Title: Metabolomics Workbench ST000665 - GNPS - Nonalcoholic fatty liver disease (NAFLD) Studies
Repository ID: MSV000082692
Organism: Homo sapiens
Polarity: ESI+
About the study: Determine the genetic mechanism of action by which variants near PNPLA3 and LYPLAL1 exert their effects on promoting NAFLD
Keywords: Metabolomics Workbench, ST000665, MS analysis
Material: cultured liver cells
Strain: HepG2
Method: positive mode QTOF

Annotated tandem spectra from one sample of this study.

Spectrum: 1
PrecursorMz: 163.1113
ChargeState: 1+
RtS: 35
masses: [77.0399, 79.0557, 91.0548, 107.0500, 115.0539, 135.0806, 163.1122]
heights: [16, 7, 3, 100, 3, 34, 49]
annotation: [null, null, null, "C7H7O+", null, "C9H11O+", "precursor"]
Result: Ion formula C11H15O+; adduct and structure open.

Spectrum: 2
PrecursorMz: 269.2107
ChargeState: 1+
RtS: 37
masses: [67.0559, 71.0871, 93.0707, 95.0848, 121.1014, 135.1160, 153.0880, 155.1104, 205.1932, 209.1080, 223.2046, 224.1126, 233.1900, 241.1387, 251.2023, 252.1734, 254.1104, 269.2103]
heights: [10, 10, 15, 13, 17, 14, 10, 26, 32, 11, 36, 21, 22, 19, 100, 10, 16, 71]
annotation: [null, null, "C7H9+", "C7H11+", "C9H13+", "C10H15+", null, null, null, null, "C15H27O+", null, "C16H25O+", null, "C16H27O2+", null, null, "precursor"]
Result: Ion formula C16H29O3+; adduct and structure open.

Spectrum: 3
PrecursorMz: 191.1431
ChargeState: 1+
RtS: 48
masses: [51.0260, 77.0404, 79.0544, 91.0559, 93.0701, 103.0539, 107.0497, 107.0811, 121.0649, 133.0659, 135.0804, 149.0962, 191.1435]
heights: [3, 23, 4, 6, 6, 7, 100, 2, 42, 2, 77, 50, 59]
annotation: [null, null, null, null, "C7H9+", "C8H7+", "C7H7O+", null, "C8H9O+", null, "C9H11O+", "C10H13O+", "precursor"]
Result: Ion formula C13H19O+; adduct and structure open.

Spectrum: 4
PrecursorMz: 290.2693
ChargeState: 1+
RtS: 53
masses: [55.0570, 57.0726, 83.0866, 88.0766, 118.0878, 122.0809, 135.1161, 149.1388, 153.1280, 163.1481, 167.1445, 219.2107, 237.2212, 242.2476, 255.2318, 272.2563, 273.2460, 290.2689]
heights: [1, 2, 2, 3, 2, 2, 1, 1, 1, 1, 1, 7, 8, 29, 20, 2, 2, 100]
annotation: [null, null, "C6H11+", null, null, null, "C10H15+", null, "C10H17O+", null, null, "C16H27+", "C16H29O+", "C15H32NO+", "C16H31O2+", null, null, "precursor"]
Result: Ion formula C16H36NO3+; adduct and structure open.

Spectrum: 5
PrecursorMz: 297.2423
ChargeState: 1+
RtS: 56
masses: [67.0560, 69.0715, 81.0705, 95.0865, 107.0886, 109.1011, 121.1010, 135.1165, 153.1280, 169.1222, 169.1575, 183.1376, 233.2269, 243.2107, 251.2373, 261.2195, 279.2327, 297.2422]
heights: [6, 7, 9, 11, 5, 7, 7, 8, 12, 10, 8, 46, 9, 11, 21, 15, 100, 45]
annotation: [null, null, "C6H9+", "C7H11+", null, "C8H13+", "C9H13+", "C10H15+", "C10H17O+", "C10H17O2+", null, "C11H19O2+", "C17H29+", "C18H27+", "C17H31O+", null, "C18H31O2+", "precursor"]
Result: Likely formula C18H32O3 ([M+H]+, ion C18H33O3+).

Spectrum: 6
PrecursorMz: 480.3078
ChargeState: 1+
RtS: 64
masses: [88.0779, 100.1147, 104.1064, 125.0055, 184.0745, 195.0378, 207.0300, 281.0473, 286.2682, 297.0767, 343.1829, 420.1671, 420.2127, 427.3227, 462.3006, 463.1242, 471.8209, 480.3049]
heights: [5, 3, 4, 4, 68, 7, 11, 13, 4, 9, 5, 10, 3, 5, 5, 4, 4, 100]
annotation: [null, null, "C5H14NO+", null, "C5H15NO4P+", null, null, null, null, null, null, null, null, null, "C23H45NO6P+", null, null, "precursor"]
Result: Lipid: LPC 15:1 (C23H46NO7P, [M+H]+).

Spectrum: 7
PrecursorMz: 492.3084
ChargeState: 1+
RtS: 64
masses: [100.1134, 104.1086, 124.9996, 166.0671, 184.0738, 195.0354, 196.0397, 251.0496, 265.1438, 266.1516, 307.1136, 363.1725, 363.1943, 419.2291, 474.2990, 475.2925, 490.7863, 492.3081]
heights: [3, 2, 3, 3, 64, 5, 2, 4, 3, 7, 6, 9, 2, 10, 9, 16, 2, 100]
annotation: [null, null, "C2H6O4P+", null, "C5H15NO4P+", null, null, null, "C15H21O4+", "C11H25NO4P+", null, null, null, null, "C24H45NO6P+", null, null, "precursor"]
Result: lysophosphatidylcholine; LPC 16:2; C24H46NO7P; [M+H]+. Double-bond position and branching are not determined.

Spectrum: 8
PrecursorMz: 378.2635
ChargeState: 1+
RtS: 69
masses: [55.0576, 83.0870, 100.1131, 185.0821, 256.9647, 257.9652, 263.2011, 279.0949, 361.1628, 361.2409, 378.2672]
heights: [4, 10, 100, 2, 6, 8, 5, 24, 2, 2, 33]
annotation: [null, null, "C6H14N+", null, null, null, "C17H27O2+", null, null, null, "precursor"]
Result: Likely formula C22H35NO4 ([M+H]+, ion C22H36NO4+). Likely class: Benzene and substituted derivatives.

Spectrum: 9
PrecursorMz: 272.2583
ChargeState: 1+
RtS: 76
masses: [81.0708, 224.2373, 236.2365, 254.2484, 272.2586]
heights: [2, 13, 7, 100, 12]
annotation: ["C6H9+", "C15H30N+", "C16H30N+", "C16H32NO+", "precursor"]
Result: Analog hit: 1-(hydroxyamino)pentadecan-2-ol | CCCCCCCCCCCCCC(O)CNO | [M+H]+ | delta +12.0000 | +C. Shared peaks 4, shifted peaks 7. That gives C16H33NO2 ([M+H]+). The scaffold is a hypothesis.

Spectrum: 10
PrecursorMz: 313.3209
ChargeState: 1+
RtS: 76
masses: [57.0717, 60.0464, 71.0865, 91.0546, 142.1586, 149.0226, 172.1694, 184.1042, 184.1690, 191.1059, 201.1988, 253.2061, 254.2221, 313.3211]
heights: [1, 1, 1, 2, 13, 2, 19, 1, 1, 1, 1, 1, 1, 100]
annotation: [null, null, "C5H11+", "C7H7+", "C9H20N+", null, "C10H22NO+", null, null, null, null, null, null, "precursor"]
Result: Likely formula C19H40N2O ([M+H]+, ion C19H41N2O+). Likely class: Carboxylic acids and derivatives.
Candidates for C19H40N2O [M+H]+, with the chance of each: CCCCCCCCNCCC(=O)NCCCCCCCC (in silico) 10%; something else 90%

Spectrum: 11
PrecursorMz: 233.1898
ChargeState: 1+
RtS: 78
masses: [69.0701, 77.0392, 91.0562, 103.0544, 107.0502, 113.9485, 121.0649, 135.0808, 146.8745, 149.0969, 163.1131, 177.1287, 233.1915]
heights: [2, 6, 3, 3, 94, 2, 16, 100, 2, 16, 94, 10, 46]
annotation: [null, "C6H5+", null, null, "C7H7O+", null, "C8H9O+", "C9H11O+", null, "C10H13O+", "C11H15O+", "C12H17O+", "precursor"]
Result: Ion formula C16H25O+; adduct and structure open.

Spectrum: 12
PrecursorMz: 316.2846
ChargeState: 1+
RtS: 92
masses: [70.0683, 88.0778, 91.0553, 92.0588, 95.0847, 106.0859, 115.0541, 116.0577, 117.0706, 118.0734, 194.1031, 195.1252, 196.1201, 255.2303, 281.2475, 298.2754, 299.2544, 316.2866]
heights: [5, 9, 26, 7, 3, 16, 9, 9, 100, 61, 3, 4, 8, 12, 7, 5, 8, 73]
annotation: [null, null, "C7H7+", null, null, "C4H12NO2+", null, null, "C9H9+", null, null, null, null, null, "C18H33O2+", "C18H36NO2+", null, "precursor"]
Result: Ion formula C18H38NO3+; adduct and structure open.

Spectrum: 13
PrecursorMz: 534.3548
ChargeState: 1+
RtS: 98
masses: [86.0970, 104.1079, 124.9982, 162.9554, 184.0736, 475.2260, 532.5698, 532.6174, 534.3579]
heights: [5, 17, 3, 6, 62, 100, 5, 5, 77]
annotation: ["C5H12N+", "C5H14NO+", null, null, "C5H15NO4P+", null, null, null, "precursor"]
Result: Lipid: LPC 19:2 (C27H52NO7P, [M+H]+).

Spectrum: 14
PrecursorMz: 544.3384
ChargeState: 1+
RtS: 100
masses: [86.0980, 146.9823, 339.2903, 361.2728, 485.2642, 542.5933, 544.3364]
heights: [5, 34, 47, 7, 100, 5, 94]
annotation: [null, "C2H5NaO4P+", "C21H39O3+", null, "C23H43NaO7P+", null, "precursor"]
Result: Ion formula C26H52NNaO7P+; adduct and structure open. Likely class: Glycerophospholipids.

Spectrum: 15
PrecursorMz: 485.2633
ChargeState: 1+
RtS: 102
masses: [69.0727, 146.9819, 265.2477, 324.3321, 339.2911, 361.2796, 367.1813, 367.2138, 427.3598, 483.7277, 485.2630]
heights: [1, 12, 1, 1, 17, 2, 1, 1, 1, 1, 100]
annotation: [null, "C2H5NaO4P+", null, null, "C21H39O3+", null, null, null, null, null, "precursor"]
Result: Likely formula C23H43O7P ([M+Na]+, ion C23H43NaO7P+). Likely class: Glycerophospholipids.
Candidates for C23H43O7P [M+Na]+, with the chance of each: CCCCCCCCC=CCCCCCCCC(=O)OCC(O)COP1(=O)OCCO1 (in silico) 17%; C=COP(=O)(O)OCC(O)COC(=O)CCCCCCCC=CCCCCCCCC (in silico) 3%; something else 80%

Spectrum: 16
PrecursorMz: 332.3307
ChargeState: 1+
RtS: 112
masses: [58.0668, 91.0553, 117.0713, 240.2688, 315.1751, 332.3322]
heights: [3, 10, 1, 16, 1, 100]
annotation: [null, "C7H7+", null, "C16H34N+", null, "precursor"]
Result: Benzyl-dimethyl-tetradecylammonium, CCCCCCCCCCCCCC[N+](C)(C)Cc1ccccc1 or a close isomer (C23H42N, [M]+). Likely class: Benzene and substituted derivatives.
Candidates for C23H42N [M]+, with the chance of each: Benzyl-dimethyl-tetradecylammonium, CCCCCCCCCCCCCC[N+](C)(C)Cc1ccccc1 95%; something else 5%

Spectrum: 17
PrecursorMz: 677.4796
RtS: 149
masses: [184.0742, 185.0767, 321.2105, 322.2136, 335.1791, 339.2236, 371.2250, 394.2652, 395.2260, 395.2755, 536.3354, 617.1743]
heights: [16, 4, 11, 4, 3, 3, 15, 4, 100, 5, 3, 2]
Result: Unknown.

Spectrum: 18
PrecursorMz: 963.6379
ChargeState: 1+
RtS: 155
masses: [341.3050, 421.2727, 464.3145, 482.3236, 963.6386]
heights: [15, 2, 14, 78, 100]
annotation: ["C21H41O3+", null, null, "C23H49NO7P+", "precursor"]
Result: Ion formula C46H97N2O14P2+; adduct and structure open. Likely class: Glycerophospholipids.

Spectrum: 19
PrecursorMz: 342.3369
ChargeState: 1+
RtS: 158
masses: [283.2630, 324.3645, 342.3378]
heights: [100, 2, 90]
annotation: ["C18H35O2+", null, "precursor"]
Result: Ion formula C21H44NO2+; adduct and structure open. Likely class: Organonitrogen compounds.

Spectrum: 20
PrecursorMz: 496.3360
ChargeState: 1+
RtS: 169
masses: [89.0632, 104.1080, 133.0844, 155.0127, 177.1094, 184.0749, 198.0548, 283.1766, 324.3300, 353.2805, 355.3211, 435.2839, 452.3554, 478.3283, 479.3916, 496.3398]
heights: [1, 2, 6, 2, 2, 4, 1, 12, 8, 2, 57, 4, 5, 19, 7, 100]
annotation: [null, null, null, null, null, null, null, null, null, null, "C22H43O3+", null, null, "C24H49NO6P+", null, "precursor"]
Result: Ion formula C24H51NO7P+; adduct and structure open. Likely class: Glycerophospholipids.
